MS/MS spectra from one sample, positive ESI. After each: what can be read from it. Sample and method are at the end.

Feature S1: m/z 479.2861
[60.0448, 829] [C2H6NO+]
[72.0810, 235]
[86.0965, 9003] [C5H12N+]
[87.0997, 225]
[120.0807, 9999] [C8H10N+]
[121.0842, 337]
[132.1018, 1584] [C6H14NO2+]
[173.1284, 1340] [C8H17N2O2+]
[201.1233, 935] [C9H17N2O3+]
[219.1340, 4152] [C9H19N2O4+]
[233.1648, 8539] [C14H21N2O+]
[234.1682, 615]
[261.1593, 2298] [C15H21N2O2+]
[348.1920, 507] [C18H26N3O4+ loss of C6H13NO2]
Annotation: C24H39N4O6+; most likely C24H38N4O6 as [M+H]+. No structure assigned. Class: Polypeptides. RT = 2.3 min

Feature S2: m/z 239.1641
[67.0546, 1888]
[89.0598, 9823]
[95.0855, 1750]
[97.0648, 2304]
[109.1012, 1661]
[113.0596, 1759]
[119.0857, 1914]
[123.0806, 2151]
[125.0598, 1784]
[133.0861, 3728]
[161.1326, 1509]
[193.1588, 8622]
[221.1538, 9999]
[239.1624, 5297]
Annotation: Not annotated. RT = 2.8 min

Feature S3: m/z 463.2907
[70.0655, 2217] [C4H8N+]
[72.0811, 2025] [C4H10N+]
[84.0809, 413] [C5H10N+]
[86.0965, 9999] [C5H12N+]
[116.0706, 397]
[120.0808, 9140] [C8H10N+]
[171.1493, 482] [C9H19N2O+]
[199.1805, 4377] [C11H23N2O+]
[227.1755, 2082] [C12H23N2O2+]
[237.1232, 4755] [C12H17N2O3+]
[251.1361, 437] [C8H19N4O5+]
[350.2053, 2146]
[366.2357, 380]
[463.2899, 3708] [precursor]
Annotation: C24H39N4O5+; most likely C24H38N4O5 as [M+H]+. No structure assigned. Class: Polypeptides. RT = 2.2 min.
Possible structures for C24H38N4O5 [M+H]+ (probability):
CC(C)CC(N)C(=O)NC(CC(C)C)C(=O)NC(C)C(=O)NC(Cc1ccccc1)C(=O)O (0.18)
CCC(C)C(NC(=O)C(N)CC(C)C)C(=O)NC(C)C(=O)NC(Cc1ccccc1)C(=O)O (in silico) (0.03)
other (0.79)

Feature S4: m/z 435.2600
[70.0655, 732] [C4H8N+]
[72.0811, 6420] [C4H10N+]
[86.0965, 3818] [C5H12N+]
[120.0808, 9999] [C8H10N+]
[121.0844, 356]
[132.1020, 801] [C6H14NO2+]
[143.1179, 1019] [C7H15N2O+]
[177.1022, 654] [C10H13N2O+]
[189.1233, 1074] [C8H17N2O3+]
[205.0973, 1051] [C11H13N2O2+]
[219.1494, 5815] [C13H19N2O+]
[247.1440, 2293] [C14H19N2O2+ loss of C8H16N2O3]
[304.1656, 439] [C16H22N3O3+ loss of C6H13NO2]
[336.1917, 772] [C17H26N3O4+ loss of C5H9NO]
Annotation: C22H35N4O5+; most likely C22H34N4O5 as [M+H]+. No structure assigned. Class: Polypeptides. RT = 2.3 min

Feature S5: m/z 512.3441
[70.0655, 8461] [C4H8N+]
[86.0965, 6474] [C5H12N+]
[120.0808, 528] [C8H10N+]
[132.1020, 554] [C6H14NO2+]
[155.0816, 492] [C7H11N2O2+]
[171.1129, 1437] [C8H15N2O2+]
[183.1493, 9999] [C10H19N2O+]
[184.1530, 433]
[189.1237, 897] [C8H17N2O3+]
[199.1804, 573] [C11H23N2O+]
[211.1442, 6694] [C11H19N2O2+]
[302.2069, 1598] [C14H28N3O4+]
[324.2283, 1138] [C17H30N3O3+ loss of C8H16N2O3]
[512.3455, 1383] [precursor]
Annotation: C25H46N5O6+; most likely C25H45N5O6 as [M+H]+. No structure assigned. Class: Polypeptides. RT = 2.4 min

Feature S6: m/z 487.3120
[70.0655, 567] [C4H8N+]
[86.0965, 9999] [C5H12N+]
[87.0996, 315]
[89.0597, 329]
[102.0550, 352]
[117.0545, 320]
[132.1017, 492] [C6H14NO2+]
[197.1283, 492] [C10H17N2O2+]
[199.1806, 336]
[215.1391, 2549] [C10H19N2O3+]
[242.1500, 373]
[243.1336, 2964] [C11H19N2O4+]
[245.1857, 1839] [C12H25N2O3+]
[356.2165, 319]
Annotation: C23H43N4O7+; most likely C23H42N4O7 as [M+H]+. No structure assigned. RT = 2.3 min

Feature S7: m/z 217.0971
[67.0548, 254]
[81.0703, 773] [C6H9+ loss of C6H4N2O2]
[82.0735, 530]
[111.0442, 624] [C6H7O2+ loss of C6H6N2]
[155.0707, 310]
[171.0918, 8915] [C11H11N2+ loss of CH2O2]
[172.0766, 217]
[172.0949, 560]
[173.0834, 265]
[173.1075, 9999] [C11H13N2+ loss of CO2]
[174.1117, 319]
[189.1026, 5532] [C11H13N2O+ loss of CO]
[199.0869, 991] [C12H11N2O+ loss of H2O]
[217.0978, 9198] [precursor]
Annotation: C12H13N2O2+; most likely C12H12N2O2 as [M+H]+. No structure assigned. RT = 2.6 min

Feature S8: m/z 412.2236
[55.0548, 132]
[70.0655, 521] [C4H8N+]
[72.0811, 3662] [C4H10N+]
[86.0966, 286]
[112.1122, 879] [C7H14N+]
[113.1154, 115]
[120.0808, 9999] [C8H10N+]
[121.0842, 400]
[166.0864, 592] [C9H12NO2+]
[219.1495, 6811] [C13H19N2O+ loss of C10H11NO3]
[220.1523, 360]
[247.1441, 1645] [C14H19N2O2+ loss of C9H11NO2]
[264.1424, 137]
[265.1546, 318]
Annotation: C23H30N3O4+; most likely C23H29N3O4 as [M+H]+. No structure assigned. RT = 2.4 min.
Possible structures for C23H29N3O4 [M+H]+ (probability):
Val-Phe-Phe, CC(C)C(N)C(=O)NC(Cc1ccccc1)C(=O)NC(Cc1ccccc1)C(=O)O (0.30)
Phe-Val-Phe, CC(C)C(NC(=O)C(N)Cc1ccccc1)C(=O)NC(Cc1ccccc1)C(=O)O (0.04)
other (0.66)

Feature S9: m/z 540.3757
[70.0655, 8935] [C4H8N+]
[72.0811, 2012] [C4H10N+]
[86.0965, 2673] [C5H12N+]
[120.0808, 889] [C8H10N+]
[136.0758, 803] [C8H10NO+]
[169.1337, 9999] [C9H17N2O+]
[183.1496, 532] [C10H19N2O+]
[185.1650, 1649] [C10H21N2O+]
[197.1286, 7509] [C10H17N2O2+]
[211.1443, 557] [C11H19N2O2+]
[213.1599, 879] [C11H21N2O2+]
[231.1705, 975] [C11H23N2O3+]
[310.2122, 557] [C16H28N3O3+]
[328.2231, 7460] [C16H30N3O4+]
Annotation: C27H50N5O6+; most likely C27H49N5O6 as [M+H]+. No structure assigned. RT = 2.4 min

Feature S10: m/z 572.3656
[70.0654, 972] [C4H8N+]
[72.0811, 5712] [C4H10N+]
[86.0965, 5092] [C5H12N+]
[123.1168, 2353] [C9H15+]
[125.0963, 1405] [C8H13O+]
[201.1234, 7333] [C9H17N2O3+]
[202.1077, 2240]
[213.1600, 1023] [C11H21N2O2+]
[229.1184, 7714] [C10H17N2O4+]
[245.1862, 1738] [C12H25N2O3+]
[297.1666, 9999] [C11H25N2O7+]
[298.1702, 3269]
[328.1865, 3864] [C15H26N3O5+]
[373.1978, 1963] [C17H29N2O7+ loss of C10H21N3O]
Annotation: C27H50N5O8+; most likely C27H49N5O8 as [M+H]+. No structure assigned. Class: Carboxylic acids and derivatives. RT = 2.6 min

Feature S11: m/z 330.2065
[58.0656, 2236] [C3H8N+]
[70.0654, 711] [C4H8N+]
[84.0809, 1360] [C5H10N+]
[86.0965, 825] [C5H12N+]
[102.0914, 1966] [C5H12NO+]
[123.1167, 235] [C9H15+]
[135.0802, 1855] [C9H11O+ loss of C11H17NO2]
[138.0913, 458] [C8H12NO+ loss of C12H16O2]
[142.1229, 718] [C8H16NO+ loss of C12H12O2]
[157.0861, 199] [C8H13O3+ loss of C12H15N]
[182.0961, 193] [C13H12N+ loss of C7H16O3]
[198.1122, 1203] [C10H16NO3+ loss of C10H12]
[267.1373, 754] [C18H19O2+ loss of C2H9NO]
[330.2060, 9999] [precursor]
Annotation: C20H28NO3+; most likely C20H27NO3 as [M+H]+. No structure assigned. Class: Benzene and substituted derivatives. RT = 2.6 min.
Possible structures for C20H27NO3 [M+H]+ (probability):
CN(C)CC(O)COc1ccc(C(C)(C)c2ccc(O)cc2)cc1 (0.48)
COc1cccc(CCc2ccccc2OCC(O)CN(C)C)c1 (0.20)
other (0.32)

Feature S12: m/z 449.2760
[55.0548, 482] [C4H7+]
[70.0655, 1335] [C4H8N+]
[72.0811, 9999] [C4H10N+]
[86.0965, 6142] [C5H12N+]
[87.0998, 375]
[116.0705, 481] [C5H10NO2+]
[120.0807, 2484] [C8H10N+]
[157.1337, 6948] [C8H17N2O+]
[166.0863, 1822] [C9H12NO2+]
[175.0866, 1121] [C10H11N2O+]
[185.1285, 6406] [C9H17N2O2+]
[239.1750, 584] [C13H23N2O2+]
[265.1544, 3874] [C14H21N2O3+ loss of C9H16N2O2]
[284.1965, 1323] [C14H26N3O3+ loss of C9H11NO2]
Annotation: C23H37N4O5+; most likely C23H36N4O5 as [M+H]+. No structure assigned. Class: Polypeptides. RT = 2.3 min

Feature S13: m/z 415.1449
[70.0654, 376] [C4H8N+]
[79.0546, 361]
[81.0701, 1761] [C6H9+]
[84.0809, 415] [C5H10N+]
[86.0966, 478]
[87.0439, 506]
[89.0598, 2539]
[98.0964, 4497] [C6H12N+]
[133.0859, 1554]
[140.0681, 399]
[301.0291, 2289] [C11H7F6O3+ loss of C6H14N2]
[398.1187, 8359] [C17H18F6NO3+ loss of NH3]
[399.1224, 810]
[415.1451, 9999] [precursor]
Annotation: Formula C17H20F6N2O3, ion [M+H]+. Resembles flecainide (O=C(NCC1CCCCN1)c1cc(OCC(F)(F)F)ccc1OCC(F)(F)F) but not peak for peak; possibly an isomer. Belongs to Benzenoids / Benzene and substituted derivatives. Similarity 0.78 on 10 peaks. RT = 2.8 min

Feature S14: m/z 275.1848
[81.0699, 1689] [C6H9+ loss of C8H18O5]
[85.1012, 2224] [C6H13+ loss of C8H14O5]
[95.0855, 1714] [C7H11+ loss of C7H16O5]
[97.0650, 1511] [C6H9O+ loss of C8H18O4]
[101.0596, 1278] [C5H9O2+ loss of C9H18O3]
[109.0647, 1300] [C7H9O+ loss of C7H18O4]
[109.1014, 1113] [C8H13+ loss of C6H14O5]
[113.0961, 2944] [C7H13O+ loss of C7H14O4]
[129.0543, 1941] [C6H9O3+ loss of C8H18O2]
[161.1324, 1265] [C12H17+ loss of C2H10O5]
[193.1587, 6874] [C13H21O+ loss of CH6O4]
[212.1647, 5053]
[221.1537, 9999] [C14H21O2+ loss of 3 H2O]
[239.1639, 4890] [C14H23O3+ loss of 2 H2O]
Annotation: C14H27O5+; most likely C14H26O5 as [M+H]+. No structure assigned. RT = 2.8 min

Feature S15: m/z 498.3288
[70.0654, 9301] [C4H8N+]
[72.0810, 9794] [C4H10N+]
[86.0965, 8300] [C5H12N+]
[116.0706, 3781] [C5H10NO2+]
[120.0808, 3635] [C8H10N+]
[143.1180, 5463] [C7H15N2O+]
[157.0973, 1911] [C7H13N2O2+]
[171.1128, 6650] [C8H15N2O2+]
[183.1492, 3005] [C10H19N2O+]
[211.1441, 1781] [C11H19N2O2+]
[225.1597, 2376] [C12H21N2O2+]
[229.1547, 5932] [C11H21N2O3+]
[270.1809, 9999] [C13H24N3O3+]
[328.2228, 2484] [C16H30N3O4+ loss of C8H14N2O2]
Annotation: C24H44N5O6+; most likely C24H43N5O6 as [M+H]+. No structure assigned. Class: Polypeptides. RT = 2.3 min

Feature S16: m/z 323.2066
[55.0547, 177]
[59.0496, 9999] [C3H7O+]
[70.0655, 650]
[72.0812, 895]
[86.0966, 669]
[103.0755, 1307] [C5H11O2+]
[115.0753, 476] [C6H11O2+]
[117.0911, 223]
[120.0808, 212]
[126.0912, 925]
[131.0704, 6440] [C6H11O3+ loss of C9H20O4]
[166.0863, 232]
[291.1689, 205]
[306.2069, 240]
Annotation: C15H31O7+; most likely C15H30O7 as [M+H]+. No structure assigned. Class: Organooxygen compounds. RT = 2.5 min.
Possible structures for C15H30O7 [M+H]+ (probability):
CC(O)COC(C)COC(C)COC(C)COC(C)C(=O)O (in silico) (0.16)
CC(O)COC(C)COC(C)COC(C)COCCC(=O)O (0.03)
other (0.81)

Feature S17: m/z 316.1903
[70.0653, 2438]
[72.0814, 1282]
[86.0967, 649]
[88.0760, 2593]
[102.0915, 715]
[120.0817, 491]
[123.1172, 563] [C9H15+ loss of C10H11NO3]
[135.0804, 4438] [C9H11O+ loss of C10H15NO2]
[149.0603, 669] [C9H9O2+ loss of C10H17NO]
[196.1697, 601] [C12H22NO+ loss of C7H4O2]
[214.1815, 1683]
[254.0822, 518]
[267.1382, 702] [C18H19O2+ loss of CH7NO]
[316.1895, 9999] [precursor]
Annotation: The ion is C19H26NO3+. RT = 2.6 min

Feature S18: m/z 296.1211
[70.0655, 1248] [C4H8N+]
[72.0812, 255]
[81.0699, 228]
[123.1168, 243]
[133.0647, 371]
[202.1075, 252]
[210.0374, 1610] [C13H8NS+ loss of C4H10N2]
[221.1073, 665] [C15H13N2+ loss of C2H5NS]
[227.0641, 884] [C13H11N2S+ loss of C4H7N]
[232.9278, 666]
[250.9380, 434]
[253.0793, 2846] [C15H13N2S+ loss of C2H5N]
[279.0949, 394] [C17H15N2S+ loss of NH3]
[296.1212, 9999] [precursor]
Annotation: Level 3: C17H17N3S | [M+H]+ | c1ccc2c(c1)N=C(N1CCNCC1)c1ccccc1S2 or isomer. Belongs to Organoheterocyclic compounds / Benzothiazepines. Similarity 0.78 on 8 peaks. RT = 2.4 min

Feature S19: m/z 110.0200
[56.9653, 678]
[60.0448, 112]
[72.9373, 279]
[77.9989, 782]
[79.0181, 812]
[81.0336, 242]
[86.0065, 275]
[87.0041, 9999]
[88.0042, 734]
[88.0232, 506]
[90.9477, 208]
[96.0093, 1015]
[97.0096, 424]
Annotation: Unassigned. RT = 2.5 min

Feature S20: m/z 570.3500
[70.0655, 7050] [C4H8N+]
[72.0810, 1048] [C4H10N+]
[84.0811, 886] [C5H10N+]
[86.0966, 4509] [C5H12N+]
[89.0598, 1721]
[120.0811, 923] [C8H10N+]
[123.1170, 789] [C9H15+]
[133.0862, 917]
[183.1490, 702] [C10H19N2O+]
[201.1236, 3296] [C9H17N2O3+]
[229.1207, 1462] [C13H15N3O+•]
[229.1548, 9999] [C11H21N2O3+]
[342.2392, 671] [C17H32N3O4+]
[369.2399, 557] [C19H33N2O5+]
Annotation: C27H48N5O8+; most likely C27H47N5O8 as [M+H]+. No structure assigned. Class: Polypeptides. RT = 2.5 min

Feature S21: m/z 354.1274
[59.0496, 1667] [C3H7O+]
[84.0809, 1196] [C5H10N+]
[86.0965, 387] [C5H12N+]
[89.0597, 347]
[117.0910, 600] [C6H13O2+]
[120.0811, 255] [C8H10N+]
[131.0704, 730]
[210.0375, 1940] [C13H8NS+ loss of C6H12N2O2]
[221.1074, 2041] [C15H13N2+ loss of C4H7NO2S]
[253.0794, 6327] [C15H13N2S+ loss of C4H7NO2]
[254.0823, 513]
[279.0948, 835] [C17H15N2S+ loss of C2H5NO2]
[309.2273, 286]
[354.1273, 9999] [precursor]
Annotation: C19H20N3O2S+; most likely C19H19N3O2S as [M+H]+. No structure assigned. Class: Benzothiazepines. RT = 2.4 min.
Possible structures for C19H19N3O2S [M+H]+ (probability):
O=C(O)CN1CCN(C2=Nc3ccccc3Sc3ccccc32)CC1 (in silico) (0.22)
other (0.78)

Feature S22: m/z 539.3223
[70.0654, 859] [C4H8N+]
[86.0965, 9999] [C5H12N+]
[87.0442, 354]
[89.0598, 800]
[120.0808, 5239] [C8H10N+]
[133.0863, 660]
[136.0757, 597] [C8H10NO+]
[166.0862, 707] [C9H12NO2+]
[177.1121, 224]
[199.1805, 601] [C11H23N2O+]
[233.1648, 4931] [C14H21N2O+]
[261.1595, 3310] [C15H21N2O2+]
[279.1704, 2639] [C15H23N2O3+]
[532.4351, 224]
Annotation: The ion is C30H43N4O5+. Class: Polypeptides. RT = 2.8 min

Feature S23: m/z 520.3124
[70.0655, 903] [C4H8N+]
[86.0965, 9999] [C5H12N+]
[120.0808, 5717] [C8H10N+]
[129.0658, 818] [C5H9N2O2+]
[132.1019, 1971] [C6H14NO2+]
[189.1234, 1588] [C8H17N2O3+]
[191.1179, 900] [C11H15N2O+]
[219.1134, 841] [C12H15N2O2+]
[233.1650, 5131] [C14H21N2O+]
[260.1600, 1330] [C11H22N3O4+]
[261.1595, 3525] [C15H21N2O2+]
[332.1969, 851] [C18H26N3O3+ loss of C8H16N2O3]
[407.2290, 877] [C20H31N4O5+ loss of C6H11NO]
[520.3127, 1278] [precursor]
Annotation: The ion is C26H42N5O6+. Another ion of the same compound would help confirm this. RT = 2.3 min

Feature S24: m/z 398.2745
[57.0340, 183]
[59.0496, 7348] [C3H7O+]
[73.0287, 282]
[85.0649, 161]
[86.0965, 209]
[87.0440, 160]
[89.0597, 264]
[103.0753, 1706] [C5H11O2+]
[117.0910, 715] [C6H13O2+]
[131.0703, 9999] [C6H11O3+]
[132.0736, 307]
[175.1330, 272]
[189.1129, 424] [C9H17O4+]
[381.2476, 304]
Annotation: C18H40NO8+; most likely C18H36O8 as [M+NH4]+. No structure assigned. Class: Organooxygen compounds. RT = 2.8 min.
Possible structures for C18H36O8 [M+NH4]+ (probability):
CC(O)COC(C)COC(C)COC(C)COC(C)COC(C)C(=O)O (in silico) (0.20)
CC(O)COC(C)COC(C)COC(C)C(=O)OC(C)COC(C)CO (0.03)
other (0.77)

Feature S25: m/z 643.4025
[70.0654, 4226] [C4H8N+]
[72.0810, 5043] [C4H10N+]
[84.0809, 1184] [C5H10N+]
[86.0965, 9999] [C5H12N+]
[110.0714, 1232] [C5H8N3+]
[120.0808, 2323] [C8H10N+]
[157.1335, 4443] [C8H17N2O+]
[185.1285, 7792] [C9H17N2O2+]
[185.1644, 1958] [C10H21N2O+]
[199.1804, 1411] [C11H23N2O+]
[213.1599, 1315] [C11H21N2O2+]
[227.1752, 1272] [C12H23N2O2+]
[284.1964, 6122] [C14H26N3O3+]
[397.2811, 2442]
Annotation: C30H55N6O9+; most likely C30H54N6O9 as [M+H]+. No structure assigned. Class: Carboxylic acids and derivatives. RT = 2.3 min

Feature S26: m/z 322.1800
[67.0546, 336]
[69.0705, 354]
[77.0725, 355]
[81.0702, 575] [C6H9+]
[82.0779, 370]
[83.0494, 381]
[85.0646, 375]
[93.0699, 531] [C7H9+]
[99.0439, 357]
[127.0756, 393]
[141.0699, 9999] [C11H9+ loss of C10H15NO2]
[156.0658, 404]
[257.0501, 319]
[305.1732, 314]
Annotation: Tentative composition C21H24NO2+. Class: Naphthalenes. RT = 2.7 min

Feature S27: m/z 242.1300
[57.0703, 398]
[81.0701, 186]
[95.0855, 279]
[109.1012, 187]
[110.1046, 214]
[149.1324, 204]
[150.1360, 420]
[151.0311, 182]
[168.0576, 9999] [C9H11ClN+ loss of C4H10O]
[169.0612, 354]
[186.0681, 2032] [C9H13ClNO+ from *NC(C)C(O)c1cccc(Cl)c1]
[206.1986, 1070]
[207.2030, 208]
[242.1315, 1516] [precursor]
Annotation: threo-Dihydrobupropion, CC(NC(C)(C)C)C(O)c1cccc(Cl)c1; C13H20ClNO, [M+H]+. No standard was run. Class: Benzene and substituted derivatives. RT = 2.4 min.
Possible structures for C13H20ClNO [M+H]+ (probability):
threo-Dihydrobupropion, CC(NC(C)(C)C)C(O)c1cccc(Cl)c1 (0.95)
other (0.05)

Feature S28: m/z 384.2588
[57.0338, 215]
[59.0496, 8456] [C3H7O+]
[70.0656, 396]
[86.0967, 568]
[87.0443, 165]
[89.0594, 492] [C4H9O2+]
[117.0546, 9999] [C5H9O3+]
[117.0911, 1255] [C6H13O2+]
[118.0577, 465]
[120.0811, 162]
[123.1167, 266]
[175.0967, 597] [C8H15O4+]
[175.1330, 266]
[367.2340, 296]
Annotation: C17H38NO8+; most likely C17H34O8 as [M+NH4]+. No structure assigned. RT = 2.6 min

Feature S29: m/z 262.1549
[70.0655, 2995] [C4H8N+ loss of C10H12N2O2]
[72.0811, 248]
[84.0809, 421] [C5H10N+ loss of C9H10N2O2]
[86.0964, 1788] [C5H12N+ loss of C9H8N2O2]
[87.0443, 341]
[99.0444, 262]
[120.0809, 920] [C8H10N+ loss of C6H10N2O2]
[120.1003, 221]
[137.1074, 947] [C8H13N2+ loss of C6H7NO2]
[166.0862, 220]
[169.2138, 224]
[216.0485, 257]
[216.1498, 9999] [C13H18N3+ loss of CH2O2]
[262.1547, 7192] [precursor]
Annotation: The ion is C14H20N3O2+. Class: Carboxylic acids and derivatives. RT = 2.2 min

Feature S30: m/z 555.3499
[70.0654, 5600] [C4H8N+]
[72.0810, 1369] [C4H10N+]
[86.0965, 3401] [C5H12N+]
[127.0866, 478] [C6H11N2O+]
[141.1022, 533] [C7H13N2O+]
[169.0971, 771] [C8H13N2O2+]
[183.1491, 409] [C10H19N2O+]
[186.1237, 6288] [C8H16N3O2+]
[214.1186, 4079] [C9H16N3O3+]
[229.1547, 9999] [C11H21N2O3+]
[230.1581, 583]
[268.1649, 440] [C13H22N3O3+]
[327.2023, 2042] [C15H27N4O4+]
[342.2388, 737] [C17H32N3O4+]
Annotation: C26H47N6O7+; most likely C26H46N6O7 as [M+H]+. No structure assigned. RT = 2.3 min

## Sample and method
Source given for the study: environmental samples
Mass spectrometer: Q Exactive
Preparation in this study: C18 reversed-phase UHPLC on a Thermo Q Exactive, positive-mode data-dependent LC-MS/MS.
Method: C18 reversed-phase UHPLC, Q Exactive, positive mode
Dataset: EMP 500 Metabolomics
